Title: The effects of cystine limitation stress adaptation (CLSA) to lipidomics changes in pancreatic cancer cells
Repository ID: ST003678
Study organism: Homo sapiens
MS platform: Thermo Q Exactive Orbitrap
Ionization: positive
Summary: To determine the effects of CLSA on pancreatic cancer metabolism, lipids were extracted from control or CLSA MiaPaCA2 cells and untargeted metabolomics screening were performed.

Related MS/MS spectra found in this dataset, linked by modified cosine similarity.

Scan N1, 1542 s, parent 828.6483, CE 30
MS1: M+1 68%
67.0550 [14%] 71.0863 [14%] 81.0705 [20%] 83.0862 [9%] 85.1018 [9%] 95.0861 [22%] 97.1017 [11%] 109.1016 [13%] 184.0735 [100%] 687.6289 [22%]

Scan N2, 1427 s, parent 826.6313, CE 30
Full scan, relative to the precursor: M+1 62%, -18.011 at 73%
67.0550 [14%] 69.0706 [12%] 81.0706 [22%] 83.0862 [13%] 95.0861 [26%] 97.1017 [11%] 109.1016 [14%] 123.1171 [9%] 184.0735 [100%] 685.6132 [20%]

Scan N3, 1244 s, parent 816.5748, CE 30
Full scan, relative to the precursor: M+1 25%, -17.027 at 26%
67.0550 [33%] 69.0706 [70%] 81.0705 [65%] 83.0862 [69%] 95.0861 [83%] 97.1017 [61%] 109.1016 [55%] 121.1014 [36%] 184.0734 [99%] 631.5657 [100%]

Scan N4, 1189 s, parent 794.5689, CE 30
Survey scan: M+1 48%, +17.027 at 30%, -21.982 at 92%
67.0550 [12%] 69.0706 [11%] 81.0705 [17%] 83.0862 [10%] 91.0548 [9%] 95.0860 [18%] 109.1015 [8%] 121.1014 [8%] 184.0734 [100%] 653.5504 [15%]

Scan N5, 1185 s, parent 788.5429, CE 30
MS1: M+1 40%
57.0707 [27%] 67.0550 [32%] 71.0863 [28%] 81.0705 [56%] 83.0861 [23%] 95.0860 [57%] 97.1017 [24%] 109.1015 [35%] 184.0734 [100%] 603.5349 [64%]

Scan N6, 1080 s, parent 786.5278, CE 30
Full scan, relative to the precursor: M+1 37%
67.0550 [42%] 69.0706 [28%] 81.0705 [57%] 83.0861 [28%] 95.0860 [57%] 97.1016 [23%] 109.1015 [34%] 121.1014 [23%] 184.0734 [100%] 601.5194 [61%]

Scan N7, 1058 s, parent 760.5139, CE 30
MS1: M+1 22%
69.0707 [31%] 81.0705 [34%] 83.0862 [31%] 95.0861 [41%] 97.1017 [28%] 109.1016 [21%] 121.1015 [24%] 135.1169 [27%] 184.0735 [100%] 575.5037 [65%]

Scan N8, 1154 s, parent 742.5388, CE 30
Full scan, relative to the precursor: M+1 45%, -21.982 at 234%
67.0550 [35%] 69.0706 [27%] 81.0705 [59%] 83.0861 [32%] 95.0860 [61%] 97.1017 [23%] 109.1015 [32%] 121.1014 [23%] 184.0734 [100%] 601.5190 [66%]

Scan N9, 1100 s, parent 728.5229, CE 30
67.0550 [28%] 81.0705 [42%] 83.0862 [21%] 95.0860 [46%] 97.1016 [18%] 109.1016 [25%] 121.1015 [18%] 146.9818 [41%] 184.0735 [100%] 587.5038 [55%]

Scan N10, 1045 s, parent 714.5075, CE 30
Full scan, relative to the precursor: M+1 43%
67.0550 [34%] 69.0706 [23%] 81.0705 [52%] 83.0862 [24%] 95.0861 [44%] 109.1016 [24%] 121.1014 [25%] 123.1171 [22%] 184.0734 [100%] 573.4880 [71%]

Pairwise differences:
N6 = N8 +CO2 (43.9891)
N5 = N6 +H2 (2.0150)
N6 = N7 +C2H2 (26.0139)
N3 = N6 +C2H6 (30.0470)
N8 = N10 +C2H4 (28.0313)
N8 = N9 +CH2 (14.0159)
N2 = N8 +C6H12 (84.0925)
N4 = N8 +C4H4 (52.0302)
N1 = N8 +C6H14 (86.1096)

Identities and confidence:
N6: C42H77NO10P+; most likely C42H76NO10P as [M+H]+. No structure assigned. Class: Glycerophospholipids.
N8: Fragments: 601.5190 C39H69O4+, 184.0734 C5H15NO4P+. The ion is C41H77NO8P+. Class: Glycerophospholipids. (p = 1.00)
N5: Fragments: 603.5349 C39H71O4+, 109.1015 C8H13+, 95.0860 C7H11+, 81.0705 C6H9+, 71.0863 C5H11+, 67.0550 C5H7+. Level 3: PS 36:2 | C42H78NO10P | [M+H]+.
N7: Fragment formulas: 575.5037 C37H67O4+, 184.0735 C5H15NO4P+, 95.0861 C7H11+, 83.0862 C6H11+, 81.0705 C6H9+, 69.0707 C5H9+. C40H75NO10P+; most likely C40H74NO10P as [M+H]+. No structure assigned. Class: Glycerophospholipids. (p = 0.97)
N3: Fragment formulas: 631.5657 C41H75O4+, 184.0734 C5H15NO4P+, 95.0861 C7H11+, 69.0706 C5H9+. C44H83NO10P+; most likely C44H82NO10P as [M+H]+. No structure assigned. Class: Glycerophospholipids. (p = 0.95)
N10: The ion is C39H73NO8P+. Class: Glycerophospholipids.
N9: Main product ions: 587.5038 C38H67O4+, 184.0735 C5H15NO4P+, 95.0860 C7H11+, 81.0705 C6H9+. The ion is C40H75NO8P+. Class: Glycerophospholipids. (p = 0.95)
N2: The ion is C47H89NO8P+.
N4: The ion is C45H81NO8P+. Class: Glycerophospholipids.
N1: The ion is C47H91NO8P+. (p = 0.99)
